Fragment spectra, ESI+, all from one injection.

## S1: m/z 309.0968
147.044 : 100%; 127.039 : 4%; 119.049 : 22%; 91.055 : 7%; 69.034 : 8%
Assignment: Composition C15H17O7+; not identified further. CE 27.5.
Peak assignments: 147.044: C9H7O2+ | 127.039: C6H7O3+ | 119.049: C8H7O+ | 91.055: C7H7+ | 69.034: C4H5O+

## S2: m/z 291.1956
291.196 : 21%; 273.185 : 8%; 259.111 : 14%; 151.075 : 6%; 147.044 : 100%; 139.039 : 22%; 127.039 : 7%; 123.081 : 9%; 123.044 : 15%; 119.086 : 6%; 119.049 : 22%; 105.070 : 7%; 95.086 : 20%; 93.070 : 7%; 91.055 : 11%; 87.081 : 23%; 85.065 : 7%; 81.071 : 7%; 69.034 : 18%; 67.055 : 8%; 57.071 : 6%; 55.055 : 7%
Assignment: Composition C18H27O3+; not identified further. CE 27.5.
Peak assignments: 291.196: C18H27O3+ (precursor) | 273.185: C18H25O2+ | 151.075: C9H11O2+ | 147.044: C9H7O2+ | 139.039: C7H7O3+ | 127.039: C6H7O3+ | 123.081: C8H11O+ | 123.044: C7H7O2+ | 119.086: C9H11+ | 119.049: C8H7O+ | 105.070: C8H9+ | 95.086: C7H11+ | 93.070: C7H9+ | 91.055: C7H7+ | 87.081: C5H11O+ | 85.065: C5H9O+ | 81.071: C6H9+ | 69.034: C4H5O+ | 67.055: C5H7+ | 57.071: C4H9+ | 55.055: C4H7+

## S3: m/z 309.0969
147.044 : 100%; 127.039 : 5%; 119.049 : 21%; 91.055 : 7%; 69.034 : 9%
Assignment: Composition C15H17O7+; not identified further. CE 27.5.
Peak assignments: 147.044: C9H7O2+ | 127.039: C6H7O3+ | 119.049: C8H7O+ | 91.055: C7H7+ | 69.034: C4H5O+

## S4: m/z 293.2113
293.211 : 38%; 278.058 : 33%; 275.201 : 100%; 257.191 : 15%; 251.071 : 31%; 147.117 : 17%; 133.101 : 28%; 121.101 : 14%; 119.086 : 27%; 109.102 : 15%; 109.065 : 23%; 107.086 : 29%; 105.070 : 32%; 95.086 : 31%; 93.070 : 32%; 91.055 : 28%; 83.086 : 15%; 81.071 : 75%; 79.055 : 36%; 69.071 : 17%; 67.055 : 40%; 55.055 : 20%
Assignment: Composition C18H29O3+; not identified further. CE 27.5.
Peak assignments: 293.211: C18H29O3+ (precursor) | 275.201: C18H27O2+ | 257.191: C18H25O+ | 147.117: C11H15+ | 133.101: C10H13+ | 121.101: C9H13+ | 119.086: C9H11+ | 109.102: C8H13+ | 109.065: C7H9O+ | 107.086: C8H11+ | 105.070: C8H9+ | 95.086: C7H11+ | 93.070: C7H9+ | 91.055: C7H7+ | 83.086: C6H11+ | 81.071: C6H9+ | 79.055: C6H7+ | 69.071: C5H9+ | 67.055: C5H7+ | 55.055: C4H7+

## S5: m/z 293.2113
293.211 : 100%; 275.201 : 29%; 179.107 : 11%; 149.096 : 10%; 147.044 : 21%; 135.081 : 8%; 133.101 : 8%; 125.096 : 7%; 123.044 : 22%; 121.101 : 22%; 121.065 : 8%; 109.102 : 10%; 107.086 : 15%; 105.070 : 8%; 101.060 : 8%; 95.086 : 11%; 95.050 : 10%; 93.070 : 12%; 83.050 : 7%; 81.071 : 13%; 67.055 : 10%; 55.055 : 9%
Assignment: Composition C18H29O3+; not identified further. CE 27.5.
Peak assignments: 293.211: C18H29O3+ (precursor) | 275.201: C18H27O2+ | 179.107: C11H15O2+ | 149.096: C10H13O+ | 147.044: C9H7O2+ | 135.081: C9H11O+ | 133.101: C10H13+ | 125.096: C8H13O+ | 123.044: C7H7O2+ | 121.101: C9H13+ | 121.065: C8H9O+ | 109.102: C8H13+ | 107.086: C8H11+ | 105.070: C8H9+ | 101.060: C5H9O2+ | 95.086: C7H11+ | 95.050: C6H7O+ | 93.070: C7H9+ | 83.050: C5H7O+ | 81.071: C6H9+ | 67.055: C5H7+ | 55.055: C4H7+

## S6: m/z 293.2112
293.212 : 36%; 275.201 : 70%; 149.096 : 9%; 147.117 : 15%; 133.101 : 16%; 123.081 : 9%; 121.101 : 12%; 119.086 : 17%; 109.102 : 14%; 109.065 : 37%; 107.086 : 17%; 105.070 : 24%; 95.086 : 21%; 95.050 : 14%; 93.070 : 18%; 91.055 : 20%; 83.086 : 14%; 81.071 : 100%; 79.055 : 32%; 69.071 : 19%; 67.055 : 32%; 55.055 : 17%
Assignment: Composition C18H29O3+; not identified further. CE 27.5.
Peak assignments: 293.212: C18H29O3+ (precursor) | 275.201: C18H27O2+ | 149.096: C10H13O+ | 147.117: C11H15+ | 133.101: C10H13+ | 123.081: C8H11O+ | 121.101: C9H13+ | 119.086: C9H11+ | 109.102: C8H13+ | 109.065: C7H9O+ | 107.086: C8H11+ | 105.070: C8H9+ | 95.086: C7H11+ | 95.050: C6H7O+ | 93.070: C7H9+ | 91.055: C7H7+ | 83.086: C6H11+ | 81.071: C6H9+ | 79.055: C6H7+ | 69.071: C5H9+ | 67.055: C5H7+ | 55.055: C4H7+

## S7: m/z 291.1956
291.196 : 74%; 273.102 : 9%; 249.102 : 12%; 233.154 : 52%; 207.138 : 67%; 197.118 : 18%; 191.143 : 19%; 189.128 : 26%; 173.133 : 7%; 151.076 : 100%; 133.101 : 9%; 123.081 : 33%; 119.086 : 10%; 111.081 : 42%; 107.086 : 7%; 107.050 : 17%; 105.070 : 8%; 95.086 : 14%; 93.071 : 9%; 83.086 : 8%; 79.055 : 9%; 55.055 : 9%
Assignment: Composition C18H27O3+; not identified further. CE 27.5.
Peak assignments: 291.196: C18H27O3+ (precursor) | 233.154: C15H21O2+ | 207.138: C13H19O2+ | 197.118: C11H17O3+ | 191.143: C13H19O+ | 189.128: C13H17O+ | 173.133: C13H17+ | 151.076: C9H11O2+ | 133.101: C10H13+ | 123.081: C8H11O+ | 119.086: C9H11+ | 111.081: C7H11O+ | 107.086: C8H11+ | 107.050: C7H7O+ | 105.070: C8H9+ | 95.086: C7H11+ | 93.071: C7H9+ | 83.086: C6H11+ | 79.055: C6H7+ | 55.055: C4H7+

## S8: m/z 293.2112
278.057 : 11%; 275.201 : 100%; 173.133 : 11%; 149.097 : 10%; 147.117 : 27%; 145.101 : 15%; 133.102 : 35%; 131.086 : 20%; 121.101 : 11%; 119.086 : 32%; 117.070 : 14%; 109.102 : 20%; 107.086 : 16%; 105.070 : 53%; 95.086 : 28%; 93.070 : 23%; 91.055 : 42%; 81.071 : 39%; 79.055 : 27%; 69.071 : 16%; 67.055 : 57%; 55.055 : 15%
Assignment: Ion C18H29O3+, likely [M+H]+ of C18H28O3; structure open. Likely class: Fatty Acyls. CE 27.5.
Peak assignments: 275.201: C18H27O2+ | 173.133: C13H17+ | 149.097: C10H13O+ | 147.117: C11H15+ | 145.101: C11H13+ | 133.102: C10H13+ | 131.086: C10H11+ | 121.101: C9H13+ | 119.086: C9H11+ | 117.070: C9H9+ | 109.102: C8H13+ | 107.086: C8H11+ | 105.070: C8H9+ | 95.086: C7H11+ | 93.070: C7H9+ | 91.055: C7H7+ | 81.071: C6H9+ | 79.055: C6H7+ | 69.071: C5H9+ | 67.055: C5H7+ | 55.055: C4H7+

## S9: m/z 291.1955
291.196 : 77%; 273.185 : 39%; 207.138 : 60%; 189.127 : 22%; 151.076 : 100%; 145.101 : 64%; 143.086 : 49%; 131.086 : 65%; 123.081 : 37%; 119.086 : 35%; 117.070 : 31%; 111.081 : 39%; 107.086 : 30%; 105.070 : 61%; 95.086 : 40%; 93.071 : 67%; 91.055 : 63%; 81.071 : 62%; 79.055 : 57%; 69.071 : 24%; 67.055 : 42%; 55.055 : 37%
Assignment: Composition C18H27O3+; not identified further. CE 27.5.
Peak assignments: 291.196: C18H27O3+ (precursor) | 273.185: C18H25O2+ | 207.138: C13H19O2+ | 189.127: C13H17O+ | 151.076: C9H11O2+ | 145.101: C11H13+ | 143.086: C11H11+ | 131.086: C10H11+ | 123.081: C8H11O+ | 119.086: C9H11+ | 117.070: C9H9+ | 111.081: C7H11O+ | 107.086: C8H11+ | 105.070: C8H9+ | 95.086: C7H11+ | 93.071: C7H9+ | 91.055: C7H7+ | 81.071: C6H9+ | 79.055: C6H7+ | 69.071: C5H9+ | 67.055: C5H7+ | 55.055: C4H7+

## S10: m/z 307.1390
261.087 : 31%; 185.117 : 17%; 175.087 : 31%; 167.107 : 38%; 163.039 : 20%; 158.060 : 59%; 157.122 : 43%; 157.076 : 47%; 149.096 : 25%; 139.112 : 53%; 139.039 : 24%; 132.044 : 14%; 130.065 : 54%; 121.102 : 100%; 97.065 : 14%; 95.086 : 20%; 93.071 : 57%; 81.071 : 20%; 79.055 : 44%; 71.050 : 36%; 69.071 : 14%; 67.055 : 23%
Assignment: Ion C13H23O8+, likely [M+H]+ of C13H22O8; structure open. CE 27.5.
Peak assignments: 185.117: C10H17O3+ | 167.107: C10H15O2+ | 163.039: C9H7O3+ | 157.122: C9H17O2+ | 149.096: C10H13O+ | 139.112: C9H15O+ | 139.039: C7H7O3+ | 121.102: C9H13+ | 97.065: C6H9O+ | 95.086: C7H11+ | 93.071: C7H9+ | 81.071: C6H9+ | 79.055: C6H7+ | 71.050: C4H7O+ | 69.071: C5H9+ | 67.055: C5H7+

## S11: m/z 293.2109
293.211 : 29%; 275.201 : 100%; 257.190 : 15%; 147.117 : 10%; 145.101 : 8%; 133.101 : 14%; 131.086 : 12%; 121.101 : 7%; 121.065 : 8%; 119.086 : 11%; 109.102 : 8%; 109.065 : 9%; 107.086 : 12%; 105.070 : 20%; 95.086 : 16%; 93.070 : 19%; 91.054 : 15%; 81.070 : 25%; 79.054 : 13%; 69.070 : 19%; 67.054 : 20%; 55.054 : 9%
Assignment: Ion C18H29O3+, likely [M+H]+ of C18H28O3; structure open. CE 27.5.
Peak assignments: 293.211: C18H29O3+ (precursor) | 275.201: C18H27O2+ | 257.190: C18H25O+ | 147.117: C11H15+ | 145.101: C11H13+ | 133.101: C10H13+ | 131.086: C10H11+ | 121.101: C9H13+ | 121.065: C8H9O+ | 119.086: C9H11+ | 109.102: C8H13+ | 109.065: C7H9O+ | 107.086: C8H11+ | 105.070: C8H9+ | 95.086: C7H11+ | 93.070: C7H9+ | 91.054: C7H7+ | 81.070: C6H9+ | 79.054: C6H7+ | 69.070: C5H9+ | 67.054: C5H7+ | 55.054: C4H7+

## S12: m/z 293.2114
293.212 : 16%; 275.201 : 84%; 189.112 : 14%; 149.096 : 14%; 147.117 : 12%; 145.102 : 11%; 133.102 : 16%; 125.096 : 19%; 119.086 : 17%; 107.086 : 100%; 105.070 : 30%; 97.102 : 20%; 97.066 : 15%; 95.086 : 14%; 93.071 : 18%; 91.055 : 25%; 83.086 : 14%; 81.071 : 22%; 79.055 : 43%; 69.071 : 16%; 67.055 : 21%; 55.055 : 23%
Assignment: Composition C18H29O3+; not identified further. CE 27.5.
Peak assignments: 293.212: C18H29O3+ (precursor) | 275.201: C18H27O2+ | 149.096: C10H13O+ | 147.117: C11H15+ | 145.102: C11H13+ | 133.102: C10H13+ | 125.096: C8H13O+ | 119.086: C9H11+ | 107.086: C8H11+ | 105.070: C8H9+ | 97.102: C7H13+ | 97.066: C6H9O+ | 95.086: C7H11+ | 93.071: C7H9+ | 91.055: C7H7+ | 83.086: C6H11+ | 81.071: C6H9+ | 79.055: C6H7+ | 69.071: C5H9+ | 67.055: C5H7+ | 55.055: C4H7+

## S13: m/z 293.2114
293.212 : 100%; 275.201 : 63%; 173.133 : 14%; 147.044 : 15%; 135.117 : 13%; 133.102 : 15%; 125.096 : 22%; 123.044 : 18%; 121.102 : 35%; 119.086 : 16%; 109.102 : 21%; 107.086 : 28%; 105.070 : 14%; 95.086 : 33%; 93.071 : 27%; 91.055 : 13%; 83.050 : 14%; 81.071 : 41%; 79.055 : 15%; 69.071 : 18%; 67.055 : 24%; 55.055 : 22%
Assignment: Composition C18H29O3+; not identified further. Likely class: Fatty Acyls. CE 27.5.
Peak assignments: 293.212: C18H29O3+ (precursor) | 275.201: C18H27O2+ | 173.133: C13H17+ | 147.044: C9H7O2+ | 135.117: C10H15+ | 133.102: C10H13+ | 125.096: C8H13O+ | 123.044: C7H7O2+ | 121.102: C9H13+ | 119.086: C9H11+ | 109.102: C8H13+ | 107.086: C8H11+ | 105.070: C8H9+ | 95.086: C7H11+ | 93.071: C7H9+ | 91.055: C7H7+ | 83.050: C5H7O+ | 81.071: C6H9+ | 79.055: C6H7+ | 69.071: C5H9+ | 67.055: C5H7+ | 55.055: C4H7+

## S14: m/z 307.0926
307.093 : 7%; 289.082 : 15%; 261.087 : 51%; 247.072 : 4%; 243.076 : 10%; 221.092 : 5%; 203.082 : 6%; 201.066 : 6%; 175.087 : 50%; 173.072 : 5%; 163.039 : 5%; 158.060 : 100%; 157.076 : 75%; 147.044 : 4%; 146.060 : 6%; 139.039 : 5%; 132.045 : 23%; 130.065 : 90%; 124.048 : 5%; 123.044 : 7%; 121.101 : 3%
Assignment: Ion C14H15N2O6+, likely [M+H]+ of C14H14N2O6; structure open. CE 27.5.
Peak assignments: 307.093: C14H15N2O6+ (precursor) | 289.082: C14H13N2O5+ | 261.087: C13H13N2O4+ | 243.076: C13H11N2O3+ | 221.092: C11H13N2O3+ | 203.082: C11H11N2O2+ | 201.066: C11H9N2O2+ | 175.087: C10H11N2O+ | 173.072: C10H9N2O+ | 163.039: C9H7O3+ | 158.060: C10H8NO+ | 157.076: C10H9N2+ | 146.060: C9H8NO+ | 139.039: C7H7O3+ | 132.045: C8H6NO+ | 130.065: C9H8N+ | 123.044: C7H7O2+

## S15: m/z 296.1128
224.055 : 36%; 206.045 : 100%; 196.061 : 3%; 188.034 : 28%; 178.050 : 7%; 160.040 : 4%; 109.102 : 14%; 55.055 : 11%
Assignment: Ion C14H18NO6+, likely [M+H]+ of C14H17NO6; structure open. CE 27.5.
Peak assignments: 224.055: C10H10NO5+ | 206.045: C10H8NO4+ | 178.050: C9H8NO3+ | 109.102: C8H13+ | 55.055: C4H7+

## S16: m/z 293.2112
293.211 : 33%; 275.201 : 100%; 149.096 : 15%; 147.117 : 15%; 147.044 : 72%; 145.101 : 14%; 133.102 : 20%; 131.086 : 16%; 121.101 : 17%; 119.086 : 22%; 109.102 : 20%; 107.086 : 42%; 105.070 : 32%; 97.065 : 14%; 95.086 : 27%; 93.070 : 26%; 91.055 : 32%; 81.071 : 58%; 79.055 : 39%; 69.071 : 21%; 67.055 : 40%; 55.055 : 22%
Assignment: Composition C18H29O3+; not identified further. CE 27.5.
Peak assignments: 293.211: C18H29O3+ (precursor) | 275.201: C18H27O2+ | 149.096: C10H13O+ | 147.117: C11H15+ | 147.044: C9H7O2+ | 145.101: C11H13+ | 133.102: C10H13+ | 131.086: C10H11+ | 121.101: C9H13+ | 119.086: C9H11+ | 109.102: C8H13+ | 107.086: C8H11+ | 105.070: C8H9+ | 97.065: C6H9O+ | 95.086: C7H11+ | 93.070: C7H9+ | 91.055: C7H7+ | 81.071: C6H9+ | 79.055: C6H7+ | 69.071: C5H9+ | 67.055: C5H7+ | 55.055: C4H7+

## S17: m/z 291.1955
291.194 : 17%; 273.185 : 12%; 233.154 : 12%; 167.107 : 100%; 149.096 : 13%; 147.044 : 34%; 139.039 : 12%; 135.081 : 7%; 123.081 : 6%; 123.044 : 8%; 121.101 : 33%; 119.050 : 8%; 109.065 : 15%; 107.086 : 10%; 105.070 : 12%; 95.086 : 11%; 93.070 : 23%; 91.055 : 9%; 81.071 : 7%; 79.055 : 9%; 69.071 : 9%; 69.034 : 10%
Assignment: Composition C18H27O3+; not identified further. CE 27.5.
Peak assignments: 291.194: C18H27O3+ (precursor) | 273.185: C18H25O2+ | 233.154: C15H21O2+ | 167.107: C10H15O2+ | 149.096: C10H13O+ | 147.044: C9H7O2+ | 139.039: C7H7O3+ | 135.081: C9H11O+ | 123.081: C8H11O+ | 123.044: C7H7O2+ | 121.101: C9H13+ | 119.050: C8H7O+ | 109.065: C7H9O+ | 107.086: C8H11+ | 105.070: C8H9+ | 95.086: C7H11+ | 93.070: C7H9+ | 91.055: C7H7+ | 81.071: C6H9+ | 79.055: C6H7+ | 69.071: C5H9+ | 69.034: C4H5O+

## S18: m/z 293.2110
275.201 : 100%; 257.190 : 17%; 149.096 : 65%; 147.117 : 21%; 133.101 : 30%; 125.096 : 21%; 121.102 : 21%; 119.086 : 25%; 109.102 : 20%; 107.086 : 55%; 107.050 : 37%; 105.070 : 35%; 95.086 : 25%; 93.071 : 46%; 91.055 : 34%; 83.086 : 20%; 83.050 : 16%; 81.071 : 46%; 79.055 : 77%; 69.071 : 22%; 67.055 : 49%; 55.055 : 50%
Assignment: Composition C18H29O3+; not identified further. CE 27.5.
Peak assignments: 275.201: C18H27O2+ | 257.190: C18H25O+ | 149.096: C10H13O+ | 147.117: C11H15+ | 133.101: C10H13+ | 125.096: C8H13O+ | 121.102: C9H13+ | 119.086: C9H11+ | 109.102: C8H13+ | 107.086: C8H11+ | 107.050: C7H7O+ | 105.070: C8H9+ | 95.086: C7H11+ | 93.071: C7H9+ | 91.055: C7H7+ | 83.086: C6H11+ | 83.050: C5H7O+ | 81.071: C6H9+ | 79.055: C6H7+ | 69.071: C5H9+ | 67.055: C5H7+ | 55.055: C4H7+

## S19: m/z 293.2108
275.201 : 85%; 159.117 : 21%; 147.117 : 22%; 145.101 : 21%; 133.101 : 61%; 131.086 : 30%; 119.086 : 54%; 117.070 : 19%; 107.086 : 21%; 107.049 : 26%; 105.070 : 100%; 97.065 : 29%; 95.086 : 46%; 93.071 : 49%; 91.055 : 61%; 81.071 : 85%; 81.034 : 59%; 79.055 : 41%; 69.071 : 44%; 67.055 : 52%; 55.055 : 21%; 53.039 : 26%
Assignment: Composition C18H29O3+; not identified further. CE 27.5.
Peak assignments: 275.201: C18H27O2+ | 159.117: C12H15+ | 147.117: C11H15+ | 145.101: C11H13+ | 133.101: C10H13+ | 131.086: C10H11+ | 119.086: C9H11+ | 117.070: C9H9+ | 107.086: C8H11+ | 107.049: C7H7O+ | 105.070: C8H9+ | 97.065: C6H9O+ | 95.086: C7H11+ | 93.071: C7H9+ | 91.055: C7H7+ | 81.071: C6H9+ | 81.034: C5H5O+ | 79.055: C6H7+ | 69.071: C5H9+ | 67.055: C5H7+ | 55.055: C4H7+ | 53.039: C4H5+

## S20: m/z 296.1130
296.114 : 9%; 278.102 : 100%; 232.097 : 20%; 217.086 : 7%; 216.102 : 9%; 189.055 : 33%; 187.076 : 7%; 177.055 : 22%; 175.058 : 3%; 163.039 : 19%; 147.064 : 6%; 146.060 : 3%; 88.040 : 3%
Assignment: Ion C14H18NO6+, likely [M+H]+ of C14H17NO6; structure open. CE 27.5.
Peak assignments: 296.114: C14H18NO6+ (precursor) | 278.102: C14H16NO5+ | 232.097: C13H14NO3+ | 217.086: C13H13O3+ | 216.102: C13H14NO2+ | 189.055: C11H9O3+ | 187.076: C12H11O2+ | 177.055: C10H9O3+ | 163.039: C9H7O3+

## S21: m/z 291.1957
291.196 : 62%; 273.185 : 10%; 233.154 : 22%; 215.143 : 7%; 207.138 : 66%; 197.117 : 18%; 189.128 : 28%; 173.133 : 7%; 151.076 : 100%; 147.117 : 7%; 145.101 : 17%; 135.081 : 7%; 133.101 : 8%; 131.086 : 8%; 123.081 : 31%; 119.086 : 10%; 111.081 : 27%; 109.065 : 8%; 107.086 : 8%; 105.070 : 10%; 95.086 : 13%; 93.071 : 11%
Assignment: Composition C18H27O3+; not identified further. CE 27.5.
Peak assignments: 291.196: C18H27O3+ (precursor) | 273.185: C18H25O2+ | 233.154: C15H21O2+ | 215.143: C15H19O+ | 207.138: C13H19O2+ | 197.117: C11H17O3+ | 189.128: C13H17O+ | 173.133: C13H17+ | 151.076: C9H11O2+ | 147.117: C11H15+ | 145.101: C11H13+ | 135.081: C9H11O+ | 133.101: C10H13+ | 131.086: C10H11+ | 123.081: C8H11O+ | 119.086: C9H11+ | 111.081: C7H11O+ | 109.065: C7H9O+ | 107.086: C8H11+ | 105.070: C8H9+ | 95.086: C7H11+ | 93.071: C7H9+

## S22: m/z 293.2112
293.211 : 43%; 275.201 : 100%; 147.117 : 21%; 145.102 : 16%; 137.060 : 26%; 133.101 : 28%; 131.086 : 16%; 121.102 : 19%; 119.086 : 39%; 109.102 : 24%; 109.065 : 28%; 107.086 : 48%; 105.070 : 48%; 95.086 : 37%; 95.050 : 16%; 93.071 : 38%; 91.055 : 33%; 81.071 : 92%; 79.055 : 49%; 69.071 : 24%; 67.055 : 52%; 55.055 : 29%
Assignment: Composition C18H29O3+; not identified further. CE 27.5.
Peak assignments: 293.211: C18H29O3+ (precursor) | 275.201: C18H27O2+ | 147.117: C11H15+ | 145.102: C11H13+ | 137.060: C8H9O2+ | 133.101: C10H13+ | 131.086: C10H11+ | 121.102: C9H13+ | 119.086: C9H11+ | 109.102: C8H13+ | 109.065: C7H9O+ | 107.086: C8H11+ | 105.070: C8H9+ | 95.086: C7H11+ | 95.050: C6H7O+ | 93.071: C7H9+ | 91.055: C7H7+ | 81.071: C6H9+ | 79.055: C6H7+ | 69.071: C5H9+ | 67.055: C5H7+ | 55.055: C4H7+

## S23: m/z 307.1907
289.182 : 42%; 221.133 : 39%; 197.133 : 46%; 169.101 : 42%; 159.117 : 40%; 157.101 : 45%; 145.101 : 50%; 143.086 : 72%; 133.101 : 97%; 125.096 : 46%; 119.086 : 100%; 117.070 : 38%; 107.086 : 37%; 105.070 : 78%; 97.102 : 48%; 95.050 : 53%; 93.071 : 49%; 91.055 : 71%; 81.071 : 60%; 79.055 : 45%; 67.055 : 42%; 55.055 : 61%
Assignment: Composition C18H27O4+; not identified further. CE 27.5.
Peak assignments: 221.133: C17H17+ | 197.133: C15H17+ | 159.117: C12H15+ | 157.101: C12H13+ | 145.101: C11H13+ | 143.086: C11H11+ | 133.101: C10H13+ | 125.096: C8H13O+ | 119.086: C9H11+ | 117.070: C9H9+ | 107.086: C8H11+ | 105.070: C8H9+ | 97.102: C7H13+ | 95.050: C6H7O+ | 93.071: C7H9+ | 91.055: C7H7+ | 81.071: C6H9+ | 79.055: C6H7+ | 67.055: C5H7+ | 55.055: C4H7+

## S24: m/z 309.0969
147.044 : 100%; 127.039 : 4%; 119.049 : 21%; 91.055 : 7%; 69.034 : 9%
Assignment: Composition C15H17O7+; not identified further. CE 27.5.
Peak assignments: 147.044: C9H7O2+ | 127.039: C6H7O3+ | 119.049: C8H7O+ | 91.055: C7H7+ | 69.034: C4H5O+

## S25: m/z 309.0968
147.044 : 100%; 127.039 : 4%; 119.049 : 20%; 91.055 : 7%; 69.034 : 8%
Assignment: Composition C15H17O7+; not identified further. CE 27.5.
Peak assignments: 147.044: C9H7O2+ | 127.039: C6H7O3+ | 119.049: C8H7O+ | 91.055: C7H7+ | 69.034: C4H5O+

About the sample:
Organism listed for the study: Pleuropterus multiflorus
Mass spectrometer: Q Exactive
Study: Reference metabolome of Pleuropterus multiflorus, several tissues, redundant spectra removed
